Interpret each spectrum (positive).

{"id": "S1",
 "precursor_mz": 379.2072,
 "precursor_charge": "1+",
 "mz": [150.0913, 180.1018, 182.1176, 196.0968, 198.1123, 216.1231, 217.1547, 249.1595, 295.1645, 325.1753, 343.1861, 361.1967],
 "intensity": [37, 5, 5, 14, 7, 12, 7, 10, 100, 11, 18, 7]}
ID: Ion C16H31N2O8+, likely [M+H]+ of C16H30N2O8; structure open. Class: Carboxylic acids and derivatives. (p = 0.99). Retention 0.5 min.
Fragment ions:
- m/z 150.0913 C9H12NO+
- m/z 180.1018 C10H14NO2+ (loss of C6H17NO6)
- m/z 182.1176 C10H16NO2+ (loss of C6H15NO6)
- m/z 196.0968 C10H14NO3+ (loss of C6H17NO5)
- m/z 198.1123 C10H16NO3+ (loss of C6H15NO5)
- m/z 216.1231 C10H18NO4+ (loss of C6H13NO4)
- m/z 217.1547 C10H21N2O3+ (loss of C6H10O5)
- m/z 249.1595 C14H21N2O2+ (loss of C2H10O6)
- m/z 295.1645 C15H23N2O4+ (loss of CH8O4)
- m/z 325.1753 C16H25N2O5+ (loss of 3 H2O)
- m/z 343.1861 C16H27N2O6+ (loss of 2 H2O)
- m/z 361.1967 C16H29N2O7+ (loss of H2O)
Ranked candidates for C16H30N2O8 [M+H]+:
- CC(C)C(NC(=O)C(NCC(=O)C(O)C(O)C(O)CO)C(C)C)C(=O)O (in silico): 15%
- CC(C)C(NC(=O)C(NCC1(O)OCC(O)C(O)C1O)C(C)C)C(=O)O (in silico): 4%
- none of these: 81%

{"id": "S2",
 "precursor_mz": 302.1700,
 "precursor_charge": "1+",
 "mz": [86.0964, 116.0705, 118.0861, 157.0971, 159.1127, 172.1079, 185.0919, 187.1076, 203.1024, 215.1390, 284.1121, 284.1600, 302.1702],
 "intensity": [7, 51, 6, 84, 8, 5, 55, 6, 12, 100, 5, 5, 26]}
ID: Ion C13H24N3O5+, likely [M+H]+ of C13H23N3O5; structure open. Class: Carboxylic acids and derivatives. (p = 0.99). Retention 0.5 min.
Fragment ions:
- m/z 86.0964 C5H12N+
- m/z 116.0705 C5H10NO2+ (loss of C8H14N2O3)
- m/z 118.0861 C5H12NO2+ (loss of C8H12N2O3)
- m/z 157.0971 C7H13N2O2+ (loss of C6H11NO3)
- m/z 159.1127 C7H15N2O2+ (loss of C6H9NO3)
- m/z 172.1079 C7H14N3O2+ (loss of C6H10O3)
- m/z 185.0919 C8H13N2O3+ (loss of C5H11NO2)
- m/z 187.1076 C8H15N2O3+ (loss of C5H9NO2)
- m/z 203.1024 C8H15N2O4+ (loss of C5H9NO)
- m/z 215.1390 C10H19N2O3+ (loss of C3H5NO2)
- m/z 284.1600 C13H22N3O4+ (loss of H2O)
- m/z 302.1702 C13H24N3O5+ (precursor)
Ranked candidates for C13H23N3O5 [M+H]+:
- Ser-Pro-Val, CC(C)C(NC(=O)C1CCCN1C(=O)C(N)CO)C(=O)O: 18%
- Val-Ser-Pro, CC(C)C(N)C(=O)NC(CO)C(=O)N1CCCC1C(=O)O: 4%
- none of these: 78%

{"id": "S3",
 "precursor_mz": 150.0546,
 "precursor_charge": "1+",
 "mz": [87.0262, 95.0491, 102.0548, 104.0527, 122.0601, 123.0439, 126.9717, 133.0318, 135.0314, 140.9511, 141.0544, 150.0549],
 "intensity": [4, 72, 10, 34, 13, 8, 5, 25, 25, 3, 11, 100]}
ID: Ion C8H8NO2+, likely [M+H]+ of C8H7NO2; structure open. (p = 0.92). Retention 0.5 min.
Fragment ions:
- m/z 95.0491 C6H7O+ (loss of C2HNO)
- m/z 122.0601 C7H8NO+ (loss of CO)
- m/z 123.0439 C7H7O2+ (loss of HCN)
- m/z 135.0314 C7H5NO2+•
- m/z 150.0549 C8H8NO2+ (precursor)

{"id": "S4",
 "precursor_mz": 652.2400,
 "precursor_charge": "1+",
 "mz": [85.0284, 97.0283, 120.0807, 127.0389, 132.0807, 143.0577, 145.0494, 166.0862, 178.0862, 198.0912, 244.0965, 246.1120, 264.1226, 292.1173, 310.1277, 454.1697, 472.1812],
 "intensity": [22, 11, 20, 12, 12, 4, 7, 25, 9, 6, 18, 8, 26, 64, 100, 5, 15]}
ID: Ion C27H42NO17+, likely [M+H]+ of C27H41NO17; structure open. (p = 0.97). Retention 0.6 min.
Fragment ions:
- m/z 85.0284 C4H5O2+
- m/z 97.0283 C5H5O2+
- m/z 120.0807 C8H10N+
- m/z 127.0389 C6H7O3+
- m/z 132.0807 C9H10N+
- m/z 145.0494 C6H9O4+
- m/z 166.0862 C9H12NO2+
- m/z 178.0862 C10H12NO2+
- m/z 198.0912 C13H12NO+
- m/z 244.0965 C14H14NO3+
- m/z 246.1120 C14H16NO3+
- m/z 264.1226 C14H18NO4+
- m/z 292.1173 C15H18NO5+
- m/z 310.1277 C15H20NO6+
- m/z 454.1697 C21H28NO10+ (loss of C6H14O7)
- m/z 472.1812 C21H30NO11+ (loss of C6H12O6)

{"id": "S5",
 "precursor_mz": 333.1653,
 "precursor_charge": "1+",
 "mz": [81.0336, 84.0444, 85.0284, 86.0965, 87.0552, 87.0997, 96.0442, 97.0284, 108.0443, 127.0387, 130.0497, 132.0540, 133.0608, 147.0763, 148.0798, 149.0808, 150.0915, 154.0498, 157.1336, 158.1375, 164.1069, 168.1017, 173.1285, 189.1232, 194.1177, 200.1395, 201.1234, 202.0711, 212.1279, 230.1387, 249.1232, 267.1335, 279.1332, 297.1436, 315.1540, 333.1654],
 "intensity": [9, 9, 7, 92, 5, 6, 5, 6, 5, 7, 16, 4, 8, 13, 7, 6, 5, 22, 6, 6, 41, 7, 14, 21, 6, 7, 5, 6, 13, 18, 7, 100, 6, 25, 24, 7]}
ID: Ion formula C14H25N2O7+; adduct and structure open. Class: Carboxylic acids and derivatives. (p = 0.99). Retention 0.5 min.
Fragment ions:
- m/z 81.0336 C5H5O+
- m/z 84.0444 C4H6NO+
- m/z 85.0284 C4H5O2+
- m/z 86.0965 C5H12N+
- m/z 87.0552 C3H7N2O+
- m/z 96.0442 C5H6NO+
- m/z 97.0284 C5H5O2+
- m/z 108.0443 C6H6NO+
- m/z 127.0387 C6H7O3+
- m/z 130.0497 C5H8NO3+
- m/z 133.0608 C4H9N2O3+
- m/z 147.0763 C5H11N2O3+ (loss of C9H14O4)
- m/z 149.0808 C6H13O4+ (loss of C8H12N2O3)
- m/z 150.0915 C9H12NO+ (loss of C5H13NO6)
- m/z 154.0498 C7H8NO3+ (loss of C7H17NO4)
- m/z 157.1336 C8H17N2O+ (loss of C6H8O6)
- m/z 164.1069 C10H14NO+ (loss of C4H11NO6)
- m/z 168.1017 C9H14NO2+ (loss of C5H11NO5)
- m/z 173.1285 C8H17N2O2+ (loss of C6H8O5)
- m/z 189.1232 C8H17N2O3+ (loss of C6H8O4)
- m/z 194.1177 C11H16NO2+ (loss of C3H9NO5)
- m/z 201.1234 C9H17N2O3+ (loss of C5H8O4)
- m/z 202.0711 C8H12NO5+ (loss of C6H13NO2)
- m/z 212.1279 C11H18NO3+ (loss of C3H7NO4)
- m/z 230.1387 C11H20NO4+ (loss of C3H5NO3)
- m/z 249.1232 C13H17N2O3+ (loss of CH8O4)
- m/z 267.1335 C13H19N2O4+ (loss of CH6O3)
- m/z 279.1332 C14H19N2O4+ (loss of 3 H2O)
- m/z 297.1436 C14H21N2O5+ (loss of 2 H2O)
- m/z 315.1540 C14H23N2O6+ (loss of H2O)
- m/z 333.1654 C14H25N2O7+ (precursor)

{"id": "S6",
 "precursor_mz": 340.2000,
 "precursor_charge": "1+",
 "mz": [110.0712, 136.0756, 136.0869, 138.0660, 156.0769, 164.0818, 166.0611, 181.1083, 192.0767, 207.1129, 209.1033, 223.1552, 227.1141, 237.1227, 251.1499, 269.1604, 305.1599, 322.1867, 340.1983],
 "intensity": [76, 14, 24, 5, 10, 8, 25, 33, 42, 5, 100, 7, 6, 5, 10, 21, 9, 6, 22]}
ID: Ion C15H26N5O4+, likely [M+H]+ of C15H25N5O4; structure open. Class: Polypeptides. (p = 0.97). Retention 0.5 min.
Fragment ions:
- m/z 110.0712 C5H8N3+
- m/z 136.0756 C8H10NO+
- m/z 136.0869 C7H10N3+
- m/z 138.0660 C6H8N3O+
- m/z 156.0769 C6H10N3O2+ (loss of C9H16N2O2)
- m/z 164.0818 C8H10N3O+ (loss of C7H16N2O3)
- m/z 166.0611 C7H8N3O2+ (loss of C8H18N2O2)
- m/z 181.1083 C8H13N4O+ (loss of C7H13NO3)
- m/z 192.0767 C9H10N3O2+ (loss of C6H16N2O2)
- m/z 207.1129 C11H15N2O2+ (loss of C4H11N3O2)
- m/z 209.1033 C9H13N4O2+ (loss of C6H13NO2)
- m/z 223.1552 C11H19N4O+ (loss of C4H7NO3)
- m/z 227.1141 C9H15N4O3+ (loss of C6H11NO)
- m/z 237.1227 C12H17N2O3+ (loss of C3H9N3O)
- m/z 251.1499 C12H19N4O2+ (loss of C3H7NO2)
- m/z 269.1604 C12H21N4O3+ (loss of C3H5NO)
- m/z 305.1599 C15H21N4O3+ (loss of H2O + NH3)
- m/z 322.1867 C15H24N5O3+ (loss of H2O)
- m/z 340.1983 C15H26N5O4+ (precursor)
Ranked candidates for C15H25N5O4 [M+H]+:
- CCC(C)C(NC(=O)C(Cc1cnc[nH]1)NC(=O)C(C)N)C(=O)O: 14%
- CC(C)CC(NC(=O)C(Cc1cnc[nH]1)NC(=O)C(C)N)C(=O)O: 13%
- none of these: 73%

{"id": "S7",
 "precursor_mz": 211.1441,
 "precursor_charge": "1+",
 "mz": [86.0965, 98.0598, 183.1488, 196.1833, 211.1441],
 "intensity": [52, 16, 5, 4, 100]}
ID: Ion C11H19N2O2+, likely [M+H]+ of C11H18N2O2; structure open. Class: Carboxylic acids and derivatives. (p = 0.95). Retention 0.2 min.
Fragment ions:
- m/z 86.0965 C5H12N+ (loss of C6H7NO2)
- m/z 98.0598 C5H8NO+ (loss of C6H11NO)
- m/z 183.1488 C10H19N2O+ (loss of CO)
- m/z 211.1441 C11H19N2O2+ (precursor)
Ranked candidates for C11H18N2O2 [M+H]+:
- Cyclo(proline-leucine), CC(C)CC1NC(=O)C2CCCN2C1=O: 36%
- none of these: 64%

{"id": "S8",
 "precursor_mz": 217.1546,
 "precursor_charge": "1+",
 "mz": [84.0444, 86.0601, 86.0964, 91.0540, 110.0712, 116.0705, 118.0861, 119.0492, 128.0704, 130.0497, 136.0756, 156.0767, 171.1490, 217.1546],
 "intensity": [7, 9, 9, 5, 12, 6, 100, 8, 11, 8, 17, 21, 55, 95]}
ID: Ion C10H21N2O3+, likely [M+H]+ of C10H20N2O3; structure open. Class: Carboxylic acids and derivatives. (p = 0.94). Retention 0.5 min.
Fragment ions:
- m/z 84.0444 C4H6NO+ (loss of C6H15NO2)
- m/z 86.0601 C4H8NO+ (loss of C6H13NO2)
- m/z 86.0964 C5H12N+ (loss of C5H9NO3)
- m/z 91.0540 C7H7+ (loss of C3H14N2O3)
- m/z 116.0705 C5H10NO2+ (loss of C5H11NO)
- m/z 118.0861 C5H12NO2+ (loss of C5H9NO)
- m/z 119.0492 C8H7O+ (loss of C2H14N2O2)
- m/z 128.0704 C6H10NO2+ (loss of C4H11NO)
- m/z 130.0497 C5H8NO3+ (loss of C5H13N)
- m/z 136.0756 C8H10NO+ (loss of C2H11NO2)
- m/z 171.1490 C9H19N2O+ (loss of CH2O2)
- m/z 217.1546 C10H21N2O3+ (precursor)

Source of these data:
Sample origin: Zea mays, Bacillus subtilis
MS platform: Q-Exactive
Preparation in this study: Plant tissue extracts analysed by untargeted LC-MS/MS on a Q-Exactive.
Material: seed
Time: time point T3
Dataset: Corn Time Laps II
Keywords: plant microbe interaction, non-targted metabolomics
